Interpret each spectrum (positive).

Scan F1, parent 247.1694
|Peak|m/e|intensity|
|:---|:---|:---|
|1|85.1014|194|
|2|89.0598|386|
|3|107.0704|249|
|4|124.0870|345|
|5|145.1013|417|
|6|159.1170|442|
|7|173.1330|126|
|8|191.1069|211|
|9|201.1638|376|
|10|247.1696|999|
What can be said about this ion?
Composition C16H23O2+; not identified further. Confidence 1.00. tR 622 s.
Peak formulas, by exact mass: 247.1696 C16H23O2+ precursor; 201.1638 C15H21+ (loss of CH2O2); 191.1069 C12H15O2+ (loss of C4H8); 173.1330 C13H17+ (loss of C3H6O2); 159.1170 C12H15+ (loss of C4H8O2); 85.1014 C6H13+

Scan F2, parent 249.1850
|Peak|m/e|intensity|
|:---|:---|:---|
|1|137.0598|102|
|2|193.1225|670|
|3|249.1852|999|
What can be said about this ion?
Composition C16H25O2+; not identified further. Confidence 1.00. tR 620 s.
Peak formulas, by exact mass: 249.1852 C16H25O2+ precursor; 193.1225 C12H17O2+ (loss of C4H8); 137.0598 C8H9O2+

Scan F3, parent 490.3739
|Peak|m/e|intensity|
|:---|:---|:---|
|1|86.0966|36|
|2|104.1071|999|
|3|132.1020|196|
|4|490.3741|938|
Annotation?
Composition C26H52NO7+; not identified further. Confidence 0.99. tR 623 s.
Peak formulas, by exact mass: 490.3741 C26H52NO7+ precursor; 132.1020 C6H14NO2+; 104.1071 C5H14NO+

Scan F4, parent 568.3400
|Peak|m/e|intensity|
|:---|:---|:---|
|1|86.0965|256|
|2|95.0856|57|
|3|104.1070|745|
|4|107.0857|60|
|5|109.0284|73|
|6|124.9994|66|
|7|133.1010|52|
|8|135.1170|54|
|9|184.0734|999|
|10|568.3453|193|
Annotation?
Level 3: LPC 22:6 | C30H50NO7P | [M+H]+. tR 604 s.
Peak formulas, by exact mass: 568.3453 C30H51NO7P+ precursor; 184.0734 C5H15NO4P+; 135.1170 C10H15+; 133.1010 C10H13+; 124.9994 C2H6O4P+; 109.0284 C6H5O2+; 107.0857 C8H11+; 104.1070 C5H14NO+; 95.0856 C7H11+; 86.0965 C5H12N+

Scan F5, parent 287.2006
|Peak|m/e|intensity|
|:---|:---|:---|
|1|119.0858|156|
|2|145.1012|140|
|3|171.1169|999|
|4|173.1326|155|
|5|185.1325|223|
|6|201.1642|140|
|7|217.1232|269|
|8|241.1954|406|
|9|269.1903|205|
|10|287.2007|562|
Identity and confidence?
Composition C19H27O2+; not identified further. Confidence 1.00. tR 629 s.
Peak formulas, by exact mass: 287.2007 C19H27O2+ precursor; 269.1903 C19H25O+ (loss of H2O); 241.1954 C18H25+ (loss of CH2O2); 217.1232 C14H17O2+ (loss of C5H10); 201.1642 C15H21+ (loss of C4H6O2); 185.1325 C14H17+; 173.1326 C13H17+; 171.1169 C13H15+; 119.0858 C9H11+

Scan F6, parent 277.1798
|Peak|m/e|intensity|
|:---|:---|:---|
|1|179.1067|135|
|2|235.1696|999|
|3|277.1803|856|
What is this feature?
Composition C17H25O3+; not identified further. Confidence 0.99. tR 627 s.
Peak formulas, by exact mass: 277.1803 C17H25O3+ precursor; 235.1696 C15H23O2+ (loss of C2H2O); 179.1067 C11H15O2+ (loss of C6H10O)

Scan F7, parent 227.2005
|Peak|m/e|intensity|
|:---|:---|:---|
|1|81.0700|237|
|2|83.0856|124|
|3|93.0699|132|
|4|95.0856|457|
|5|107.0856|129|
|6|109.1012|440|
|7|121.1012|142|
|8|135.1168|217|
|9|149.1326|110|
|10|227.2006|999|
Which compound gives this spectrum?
Composition C14H27O2+; not identified further. Confidence 1.00. tR 599 s.
Peak formulas, by exact mass: 227.2006 C14H27O2+ precursor; 149.1326 C11H17+ (loss of C3H10O2); 121.1012 C9H13+; 109.1012 C8H13+; 107.0856 C8H11+; 95.0856 C7H11+; 93.0699 C7H9+; 83.0856 C6H11+; 81.0700 C6H9+

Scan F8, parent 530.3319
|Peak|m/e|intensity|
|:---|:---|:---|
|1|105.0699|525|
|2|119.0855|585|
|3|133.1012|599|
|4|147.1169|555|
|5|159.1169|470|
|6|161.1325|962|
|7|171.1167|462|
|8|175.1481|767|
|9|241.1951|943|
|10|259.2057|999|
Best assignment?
Likely formula C27H44O9 ([M+NH4]+, ion C27H48NO9+). Confidence 0.97. tR 593 s.
Peak formulas, by exact mass: 259.2057 C18H27O+; 241.1951 C18H25+; 175.1481 C13H19+; 171.1167 C13H15+; 161.1325 C12H17+; 159.1169 C12H15+; 147.1169 C11H15+; 133.1012 C10H13+; 119.0855 C9H11+; 105.0699 C8H9+

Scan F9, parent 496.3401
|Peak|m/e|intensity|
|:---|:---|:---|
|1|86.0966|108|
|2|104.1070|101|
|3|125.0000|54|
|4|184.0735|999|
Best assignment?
Lipid: LPC 16:0 (C24H50NO7P, [M+H]+). tR 611 s.
Peak formulas, by exact mass: 184.0735 C5H15NO4P+; 125.0000 C2H6O4P+; 104.1070 C5H14NO+; 86.0966 C5H12N+

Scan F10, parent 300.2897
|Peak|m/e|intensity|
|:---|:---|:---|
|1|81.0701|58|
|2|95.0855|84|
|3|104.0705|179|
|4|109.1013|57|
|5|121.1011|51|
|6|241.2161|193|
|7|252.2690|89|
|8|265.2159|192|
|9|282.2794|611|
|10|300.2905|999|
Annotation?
Likely formula C18H37NO2 ([M+H]+, ion C18H38NO2+). Confidence 0.94. tR 595 s.
Peak formulas, by exact mass: 300.2905 C18H38NO2+ precursor; 282.2794 C18H36NO+ (loss of H2O); 252.2690 C17H34N+ (loss of CH4O2); 241.2161 C15H29O2+ (loss of C3H9N); 121.1011 C9H13+; 109.1013 C8H13+; 104.0705 C4H10NO2+; 95.0855 C7H11+; 81.0701 C6H9+

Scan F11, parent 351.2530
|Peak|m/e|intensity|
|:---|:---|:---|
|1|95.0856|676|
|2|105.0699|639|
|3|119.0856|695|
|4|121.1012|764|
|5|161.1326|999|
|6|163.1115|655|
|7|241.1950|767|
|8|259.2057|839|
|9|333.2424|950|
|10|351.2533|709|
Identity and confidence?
Composition C21H35O4+; not identified further. Confidence 1.00. tR 593 s.
Peak formulas, by exact mass: 351.2533 C21H35O4+ precursor; 333.2424 C21H33O3+ (loss of H2O); 259.2057 C18H27O+ (loss of C3H8O3); 241.1950 C18H25+; 163.1115 C11H15O+; 161.1326 C12H17+; 121.1012 C9H13+; 119.0856 C9H11+; 105.0699 C8H9+; 95.0856 C7H11+

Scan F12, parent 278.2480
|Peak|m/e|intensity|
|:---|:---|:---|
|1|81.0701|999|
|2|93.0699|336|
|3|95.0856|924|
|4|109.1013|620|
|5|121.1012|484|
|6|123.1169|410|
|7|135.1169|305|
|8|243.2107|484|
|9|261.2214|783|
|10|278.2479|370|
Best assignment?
Composition C18H32NO+; not identified further. Confidence 0.96. tR 616 s.
Peak formulas, by exact mass: 278.2479 C18H32NO+ precursor; 261.2214 C18H29O+ (loss of NH3); 243.2107 C18H27+ (loss of H2O + NH3); 135.1169 C10H15+; 123.1169 C9H15+; 121.1012 C9H13+; 109.1013 C8H13+; 95.0856 C7H11+; 93.0699 C7H9+; 81.0701 C6H9+

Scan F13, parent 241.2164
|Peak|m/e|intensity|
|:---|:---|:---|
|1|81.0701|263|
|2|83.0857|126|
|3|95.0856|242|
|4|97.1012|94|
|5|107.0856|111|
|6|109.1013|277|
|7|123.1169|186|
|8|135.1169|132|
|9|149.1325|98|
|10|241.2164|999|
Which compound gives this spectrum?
Likely formula C15H28O2 ([M+H]+, ion C15H29O2+). Confidence 0.88. tR 619 s.
Peak formulas, by exact mass: 241.2164 C15H29O2+ precursor; 123.1169 C9H15+; 109.1013 C8H13+; 107.0856 C8H11+; 97.1012 C7H13+; 95.0856 C7H11+; 83.0857 C6H11+; 81.0701 C6H9+

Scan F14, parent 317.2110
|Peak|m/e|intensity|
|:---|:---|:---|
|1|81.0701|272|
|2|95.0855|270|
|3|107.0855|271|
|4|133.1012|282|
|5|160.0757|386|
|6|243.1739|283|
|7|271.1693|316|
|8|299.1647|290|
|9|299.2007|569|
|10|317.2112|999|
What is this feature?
Composition C20H29O3+; not identified further. Confidence 1.00. tR 592 s.
Peak formulas, by exact mass: 317.2112 C20H29O3+ precursor; 299.2007 C20H27O2+ (loss of H2O); 271.1693 C18H23O2+ (loss of C2H6O); 243.1739 C17H23O+ (loss of C3H6O2); 133.1012 C10H13+; 107.0855 C8H11+; 95.0855 C7H11+; 81.0701 C6H9+

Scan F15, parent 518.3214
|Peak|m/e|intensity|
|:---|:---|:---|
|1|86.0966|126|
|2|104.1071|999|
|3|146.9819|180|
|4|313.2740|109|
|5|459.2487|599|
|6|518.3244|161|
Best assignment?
[M+Na]+ of LPC 16:0, C24H50NO7P; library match, given at the level the spectrum supports. tR 616 s.
Peak formulas, by exact mass: 518.3244 C24H50NNaO7P+ precursor; 459.2487 C21H41NaO7P+ (loss of C3H9N); 313.2740 C19H37O3+; 146.9819 C2H5NaO4P+; 104.1071 C5H14NO+; 86.0966 C5H12N+

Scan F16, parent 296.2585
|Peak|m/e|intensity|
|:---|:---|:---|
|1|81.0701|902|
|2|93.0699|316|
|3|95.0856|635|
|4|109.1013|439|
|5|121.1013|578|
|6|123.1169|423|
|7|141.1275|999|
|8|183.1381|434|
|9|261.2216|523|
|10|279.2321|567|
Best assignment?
Composition C18H34NO2+; not identified further. Confidence 1.00. tR 618 s.
Peak formulas, by exact mass: 279.2321 C18H31O2+ (loss of NH3); 261.2216 C18H29O+ (loss of H2O + NH3); 183.1381 C11H19O2+; 141.1275 C9H17O+; 123.1169 C9H15+; 121.1013 C9H13+; 109.1013 C8H13+; 95.0856 C7H11+; 93.0699 C7H9+; 81.0701 C6H9+

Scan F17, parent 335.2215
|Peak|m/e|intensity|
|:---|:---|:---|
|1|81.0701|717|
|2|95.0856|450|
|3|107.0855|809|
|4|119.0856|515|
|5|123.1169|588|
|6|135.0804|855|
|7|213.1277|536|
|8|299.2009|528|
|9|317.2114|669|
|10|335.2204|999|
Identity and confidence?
Composition C20H31O4+; not identified further. Confidence 1.00. tR 611 s.
Peak formulas, by exact mass: 335.2204 C20H31O4+ precursor; 317.2114 C20H29O3+ (loss of H2O); 299.2009 C20H27O2+ (loss of 2 H2O); 135.0804 C9H11O+; 123.1169 C9H15+; 119.0856 C9H11+; 107.0855 C8H11+; 95.0856 C7H11+; 81.0701 C6H9+

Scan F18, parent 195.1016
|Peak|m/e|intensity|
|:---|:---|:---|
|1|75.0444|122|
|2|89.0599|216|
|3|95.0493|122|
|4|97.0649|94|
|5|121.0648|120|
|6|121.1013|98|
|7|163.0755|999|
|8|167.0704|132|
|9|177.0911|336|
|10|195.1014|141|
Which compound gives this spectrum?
Composition C11H15O3+; not identified further. Confidence 1.00. tR 628 s.
Peak formulas, by exact mass: 195.1014 C11H15O3+ precursor; 177.0911 C11H13O2+ (loss of H2O); 167.0704 C9H11O3+ (loss of C2H4); 163.0755 C10H11O2+ (loss of CH4O); 121.1013 C9H13+ (loss of C2H2O3); 121.0648 C8H9O+ (loss of C3H6O2); 97.0649 C6H9O+ (loss of C5H6O2); 95.0493 C6H7O+; 75.0444 C3H7O2+

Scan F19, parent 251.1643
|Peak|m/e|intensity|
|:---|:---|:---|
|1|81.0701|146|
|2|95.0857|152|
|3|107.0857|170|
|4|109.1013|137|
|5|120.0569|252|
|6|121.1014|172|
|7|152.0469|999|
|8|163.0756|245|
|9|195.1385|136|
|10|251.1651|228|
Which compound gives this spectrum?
Composition C15H23O3+; not identified further. Confidence 1.00. tR 630 s.
Peak formulas, by exact mass: 251.1651 C15H23O3+ precursor; 195.1385 C12H19O2+ (loss of C3H4O); 163.0756 C10H11O2+ (loss of C5H12O); 152.0469 C8H8O3+•; 121.1014 C9H13+; 120.0569 C8H8O+•; 109.1013 C8H13+; 107.0857 C8H11+; 95.0857 C7H11+; 81.0701 C6H9+

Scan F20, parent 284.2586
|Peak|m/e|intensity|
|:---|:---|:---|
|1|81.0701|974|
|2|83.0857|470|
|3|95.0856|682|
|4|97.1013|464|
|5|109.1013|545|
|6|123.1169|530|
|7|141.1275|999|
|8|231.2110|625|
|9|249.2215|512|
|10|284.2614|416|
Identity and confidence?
Composition C17H34NO2+; not identified further. Confidence 1.00. tR 618 s.
Peak formulas, by exact mass: 284.2614 C17H34NO2+ precursor; 249.2215 C17H29O+ (loss of H2O + NH3); 231.2110 C17H27+ (loss of 2 H2O + NH3); 141.1275 C9H17O+; 123.1169 C9H15+; 109.1013 C8H13+; 97.1013 C7H13+; 95.0856 C7H11+; 83.0857 C6H11+; 81.0701 C6H9+

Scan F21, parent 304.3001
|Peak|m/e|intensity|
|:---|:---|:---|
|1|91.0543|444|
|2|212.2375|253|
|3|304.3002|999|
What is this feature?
Benzododecinium, CCCCCCCCCCCC[N+](C)(C)Cc1ccccc1 or a close isomer (C21H38N, [M]+). Class: Benzene and substituted derivatives. Confidence 0.96. tR 614 s.
Possible structures for C21H38N [M]+ (probability): Benzododecinium, CCCCCCCCCCCC[N+](C)(C)Cc1ccccc1 (96%); none of these (4%)
Peak formulas, by exact mass: 304.3002 C21H38N+ precursor; 212.2375 C14H30N+ (loss of C7H8); 91.0543 C7H7+

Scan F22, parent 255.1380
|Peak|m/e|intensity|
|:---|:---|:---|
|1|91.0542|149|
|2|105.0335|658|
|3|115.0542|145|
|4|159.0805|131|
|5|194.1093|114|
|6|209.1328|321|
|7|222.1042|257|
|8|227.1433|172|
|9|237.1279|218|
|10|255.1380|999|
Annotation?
Composition C17H19O2+; not identified further. Confidence 1.00. tR 597 s.
Peak formulas, by exact mass: 255.1380 C17H19O2+ precursor; 237.1279 C17H17O+ (loss of H2O); 227.1433 C16H19O+ (loss of CO); 222.1042 C16H14O+•; 209.1328 C16H17+ (loss of CH2O2); 194.1093 C15H14+•; 159.0805 C11H11O+ (loss of C6H8O); 115.0542 C9H7+; 105.0335 C7H5O+; 91.0542 C7H7+

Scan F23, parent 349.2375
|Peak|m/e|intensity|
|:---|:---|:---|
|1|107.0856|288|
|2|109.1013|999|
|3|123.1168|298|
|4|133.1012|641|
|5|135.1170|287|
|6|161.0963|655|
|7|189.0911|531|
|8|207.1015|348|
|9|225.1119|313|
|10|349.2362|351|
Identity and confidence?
Composition C21H33O4+; not identified further. Confidence 1.00. tR 626 s.
Peak formulas, by exact mass: 349.2362 C21H33O4+ precursor; 225.1119 C12H17O4+; 207.1015 C12H15O3+; 189.0911 C12H13O2+; 161.0963 C11H13O+; 135.1170 C10H15+; 133.1012 C10H13+; 123.1168 C9H15+; 109.1013 C8H13+; 107.0856 C8H11+

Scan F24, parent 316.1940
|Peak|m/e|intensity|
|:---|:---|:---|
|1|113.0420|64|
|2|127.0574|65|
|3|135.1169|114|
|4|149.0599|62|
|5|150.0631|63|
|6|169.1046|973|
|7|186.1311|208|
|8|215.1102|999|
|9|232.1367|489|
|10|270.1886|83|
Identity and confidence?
Likely formula C16H29NO3S ([M+H]+, ion C16H30NO3S+). Confidence 0.94. tR 596 s.
Peak formulas, by exact mass: 270.1886 C15H28NOS+ (loss of CH2O2); 232.1367 C11H22NO2S+ (loss of C5H8O); 215.1102 C11H19O2S+; 186.1311 C10H20NS+; 169.1046 C10H17S+; 149.0599 C9H9O2+; 135.1169 C10H15+; 127.0574 C7H11S+; 113.0420 C6H9S+

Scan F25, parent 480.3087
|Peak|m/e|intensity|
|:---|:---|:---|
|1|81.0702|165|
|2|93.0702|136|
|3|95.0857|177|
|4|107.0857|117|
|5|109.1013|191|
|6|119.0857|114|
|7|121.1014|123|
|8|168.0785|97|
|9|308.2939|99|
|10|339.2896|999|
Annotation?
lysophosphatidylethanolamine; LPE 18:1; C23H46NO7P; [M+H]+. Double-bond position and branching are not determined. tR 620 s.
Peak formulas, by exact mass: 339.2896 C21H39O3+; 168.0785 C5H15NO3P+; 121.1014 C9H13+; 119.0857 C9H11+; 109.1013 C8H13+; 107.0857 C8H11+; 95.0857 C7H11+; 93.0702 C7H9+; 81.0702 C6H9+

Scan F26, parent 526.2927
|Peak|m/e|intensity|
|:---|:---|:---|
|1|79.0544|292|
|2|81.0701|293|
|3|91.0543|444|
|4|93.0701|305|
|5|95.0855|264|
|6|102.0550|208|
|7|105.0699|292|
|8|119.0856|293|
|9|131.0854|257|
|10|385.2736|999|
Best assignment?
LPE 22:6, C27H44NO7P, [M+H]+; lysophosphatidylethanolamine by its class-specific fragments. Double-bond position and branching are not determined. tR 600 s.
Peak formulas, by exact mass: 385.2736 C25H37O3+; 131.0854 C10H11+; 119.0856 C9H11+; 105.0699 C8H9+; 102.0550 C4H8NO2+; 95.0855 C7H11+; 93.0701 C7H9+; 91.0543 C7H7+; 81.0701 C6H9+; 79.0544 C6H7+

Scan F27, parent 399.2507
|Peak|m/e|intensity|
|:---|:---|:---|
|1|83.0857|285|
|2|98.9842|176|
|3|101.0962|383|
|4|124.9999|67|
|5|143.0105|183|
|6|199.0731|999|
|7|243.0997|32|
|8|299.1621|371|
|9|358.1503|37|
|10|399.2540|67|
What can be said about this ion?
Tri(butoxyethyl)phosphate, C18H39O7P, [M+H]+, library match (level 2). SMILES CCCCOCCOP(=O)(OCCOCCCC)OCCOCCCC. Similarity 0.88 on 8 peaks. tR 627 s.
Peak formulas, by exact mass: 399.2540 C18H40O7P+ precursor; 299.1621 C12H28O6P+ from *OP(=O)(OCCOCCCC)OCCOCCCC; 243.0997 C8H20O6P+; 199.0731 C6H16O5P+; 143.0105 C2H8O5P+; 124.9999 C2H6O4P+; 101.0962 C6H13O+ from *CCOCCCC; 98.9842 H4O4P+; 83.0857 C6H11+

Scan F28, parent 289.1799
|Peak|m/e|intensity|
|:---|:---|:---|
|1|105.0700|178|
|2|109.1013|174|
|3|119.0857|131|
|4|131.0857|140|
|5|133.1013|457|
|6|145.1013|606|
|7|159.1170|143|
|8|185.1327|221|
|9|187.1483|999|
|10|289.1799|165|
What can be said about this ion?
Composition C18H25O3+; not identified further. Confidence 1.00. tR 622 s.
Peak formulas, by exact mass: 289.1799 C18H25O3+ precursor; 187.1483 C14H19+; 185.1327 C14H17+; 159.1170 C12H15+; 133.1013 C10H13+; 131.0857 C10H11+; 119.0857 C9H11+; 109.1013 C8H13+; 105.0700 C8H9+

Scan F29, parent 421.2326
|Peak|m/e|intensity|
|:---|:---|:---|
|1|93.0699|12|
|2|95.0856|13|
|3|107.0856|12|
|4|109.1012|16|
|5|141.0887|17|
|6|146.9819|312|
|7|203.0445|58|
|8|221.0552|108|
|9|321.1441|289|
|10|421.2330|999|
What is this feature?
Likely formula C18H39O7P ([M+Na]+, ion C18H39NaO7P+). Confidence 0.98. tR 627 s.
Possible structures for C18H39O7P [M+Na]+ (probability): Tri(butoxyethyl)phosphate, CCCCOCCOP(=O)(OCCOCCCC)OCCOCCCC (17%); none of these (83%)
Peak formulas, by exact mass: 421.2330 C18H39NaO7P+ precursor; 321.1441 C12H27NaO6P+; 221.0552 C6H15NaO5P+; 203.0445 C6H13NaO4P+; 146.9819 C2H5NaO4P+; 141.0887 C6H14NaO2+; 109.1012 C8H13+; 95.0856 C7H11+

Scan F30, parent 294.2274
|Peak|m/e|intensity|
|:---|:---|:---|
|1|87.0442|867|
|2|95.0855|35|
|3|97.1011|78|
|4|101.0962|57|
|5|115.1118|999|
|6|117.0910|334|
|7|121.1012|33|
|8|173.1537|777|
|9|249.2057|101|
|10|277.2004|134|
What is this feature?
Likely formula C14H28O5 ([M+NH4]+, ion C14H32NO5+). Confidence 0.96. tR 591 s.
Possible structures for C14H28O5 [M+NH4]+ (probability): 2-[2-(2-butoxypropoxy)propoxy]propyl formate, CCCCOC(C)COC(C)COC(C)COC=O (9%); CCCCOCC(C)OCC(C)OCC(C)OC=O (in silico) (7%); CCCCOCCCOCCCOCCCOC=O (in silico) (3%); 2-[2-(2-butan-2-yloxypropoxy)propoxy]propyl formate, CCC(C)OC(C)COC(C)COC(C)COC=O (3%); none of these (78%)
Peak formulas, by exact mass: 277.2004 C14H29O5+ (loss of NH3); 249.2057 C13H29O4+ (loss of CH3NO); 173.1537 C10H21O2+; 117.0910 C6H13O2+; 115.1118 C7H15O+; 101.0962 C6H13O+; 97.1011 C7H13+; 87.0442 C4H7O2+

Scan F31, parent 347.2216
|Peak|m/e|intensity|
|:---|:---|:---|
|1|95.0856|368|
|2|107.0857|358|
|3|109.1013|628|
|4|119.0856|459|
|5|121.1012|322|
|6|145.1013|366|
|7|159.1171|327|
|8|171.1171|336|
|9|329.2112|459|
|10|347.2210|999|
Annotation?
Composition C21H31O4+; not identified further. Confidence 1.00. tR 605 s.
Peak formulas, by exact mass: 347.2210 C21H31O4+ precursor; 329.2112 C21H29O3+ (loss of H2O); 171.1171 C13H15+; 159.1171 C12H15+; 121.1012 C9H13+; 119.0856 C9H11+; 109.1013 C8H13+; 107.0857 C8H11+; 95.0856 C7H11+

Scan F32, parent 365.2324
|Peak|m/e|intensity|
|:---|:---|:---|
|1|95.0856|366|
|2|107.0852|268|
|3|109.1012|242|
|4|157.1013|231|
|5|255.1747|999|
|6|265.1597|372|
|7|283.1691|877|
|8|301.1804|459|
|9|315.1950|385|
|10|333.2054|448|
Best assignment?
Composition C21H33O5+; not identified further. Confidence 1.00. tR 589 s.
Peak formulas, by exact mass: 333.2054 C20H29O4+ (loss of CH4O); 315.1950 C20H27O3+ (loss of CH6O2); 301.1804 C19H25O3+ (loss of C2H8O2); 283.1691 C19H23O2+ (loss of C2H10O3); 265.1597 C19H21O+; 255.1747 C18H23O+; 157.1013 C12H13+; 109.1012 C8H13+; 107.0852 C8H11+; 95.0856 C7H11+

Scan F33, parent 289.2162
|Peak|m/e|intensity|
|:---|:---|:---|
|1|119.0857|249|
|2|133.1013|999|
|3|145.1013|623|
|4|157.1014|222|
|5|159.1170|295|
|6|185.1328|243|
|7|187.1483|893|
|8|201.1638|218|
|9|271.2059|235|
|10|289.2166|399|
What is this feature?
Composition C19H29O2+; not identified further. Confidence 1.00. tR 624 s.
Peak formulas, by exact mass: 289.2166 C19H29O2+ precursor; 271.2059 C19H27O+ (loss of H2O); 201.1638 C15H21+ (loss of C4H8O2); 187.1483 C14H19+; 185.1328 C14H17+; 159.1170 C12H15+; 157.1014 C12H13+; 133.1013 C10H13+; 119.0857 C9H11+

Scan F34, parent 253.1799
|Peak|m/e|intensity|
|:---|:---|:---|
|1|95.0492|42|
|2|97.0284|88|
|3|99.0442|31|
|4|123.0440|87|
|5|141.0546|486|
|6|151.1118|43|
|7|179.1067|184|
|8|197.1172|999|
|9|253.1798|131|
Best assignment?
Likely formula C15H24O3 ([M+H]+, ion C15H25O3+). Confidence 0.94. tR 597 s.
Possible structures for C15H24O3 [M+H]+ (probability): 5,7-ditert-butyl-8-oxabicyclo[3.2.1]octane-3,6-dione, CC(C)(C)C1C(=O)C2(C(C)(C)C)CC(=O)CC1O2 (9%); CC(C)(C)CC(=O)C=CC=CC(=O)OC(C)(C)C (in silico) (4%); none of these (87%)
Peak formulas, by exact mass: 253.1798 C15H25O3+ precursor; 197.1172 C11H17O3+ (loss of C4H8); 179.1067 C11H15O2+ (loss of C4H10O); 151.1118 C10H15O+; 141.0546 C7H9O3+; 123.0440 C7H7O2+; 97.0284 C5H5O2+; 95.0492 C6H7O+

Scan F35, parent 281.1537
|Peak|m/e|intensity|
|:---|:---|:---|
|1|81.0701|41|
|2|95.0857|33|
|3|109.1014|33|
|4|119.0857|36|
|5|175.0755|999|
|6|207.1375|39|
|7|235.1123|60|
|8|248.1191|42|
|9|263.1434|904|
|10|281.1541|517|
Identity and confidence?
Likely formula C19H20O2 ([M+H]+, ion C19H21O2+). Confidence 0.82. tR 619 s.
Peak formulas, by exact mass: 281.1541 C19H21O2+ precursor; 263.1434 C19H19O+ (loss of H2O); 235.1123 C17H15O+ (loss of C2H6O); 175.0755 C11H11O2+; 81.0701 C6H9+

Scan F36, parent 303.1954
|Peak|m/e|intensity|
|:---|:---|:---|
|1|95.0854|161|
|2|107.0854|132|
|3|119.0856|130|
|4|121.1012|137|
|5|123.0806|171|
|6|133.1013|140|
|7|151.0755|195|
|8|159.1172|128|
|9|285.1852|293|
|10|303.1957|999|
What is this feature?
Composition C19H27O3+; not identified further. Confidence 1.00. tR 596 s.
Peak formulas, by exact mass: 303.1957 C19H27O3+ precursor; 285.1852 C19H25O2+ (loss of H2O); 159.1172 C12H15+; 151.0755 C9H11O2+; 133.1013 C10H13+; 123.0806 C8H11O+; 121.1012 C9H13+; 119.0856 C9H11+; 107.0854 C8H11+; 95.0854 C7H11+

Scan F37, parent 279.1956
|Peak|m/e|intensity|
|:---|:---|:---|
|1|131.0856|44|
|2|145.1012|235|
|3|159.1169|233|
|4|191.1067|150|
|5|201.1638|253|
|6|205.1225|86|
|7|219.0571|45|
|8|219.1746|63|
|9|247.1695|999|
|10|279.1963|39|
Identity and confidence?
Composition C17H27O3+; not identified further. Confidence 1.00. tR 622 s.
Peak formulas, by exact mass: 279.1963 C17H27O3+ precursor; 247.1695 C16H23O2+ (loss of CH4O); 219.1746 C15H23O+ (loss of C2H4O2); 205.1225 C13H17O2+ (loss of C4H10O); 201.1638 C15H21+ (loss of C2H6O3); 191.1067 C12H15O2+ (loss of C5H12O); 159.1169 C12H15+; 131.0856 C10H11+

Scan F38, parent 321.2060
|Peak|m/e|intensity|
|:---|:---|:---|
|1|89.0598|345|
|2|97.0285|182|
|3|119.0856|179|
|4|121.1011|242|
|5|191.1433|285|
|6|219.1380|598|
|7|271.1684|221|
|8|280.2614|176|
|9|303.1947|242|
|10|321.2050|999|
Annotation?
Likely formula C19H28O4 ([M+H]+, ion C19H29O4+). Confidence 0.86. tR 601 s.
Peak formulas, by exact mass: 321.2050 C19H29O4+ precursor; 303.1947 C19H27O3+ (loss of H2O); 219.1380 C14H19O2+; 191.1433 C13H19O+; 121.1011 C9H13+; 119.0856 C9H11+; 97.0285 C5H5O2+

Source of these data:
Source given for the study: environmental samples
Instrument: Q Exactive
Sample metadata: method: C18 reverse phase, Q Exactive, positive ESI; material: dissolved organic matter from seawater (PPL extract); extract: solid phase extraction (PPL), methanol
Dataset: Lab ETNP 2017 and 2018
Accession: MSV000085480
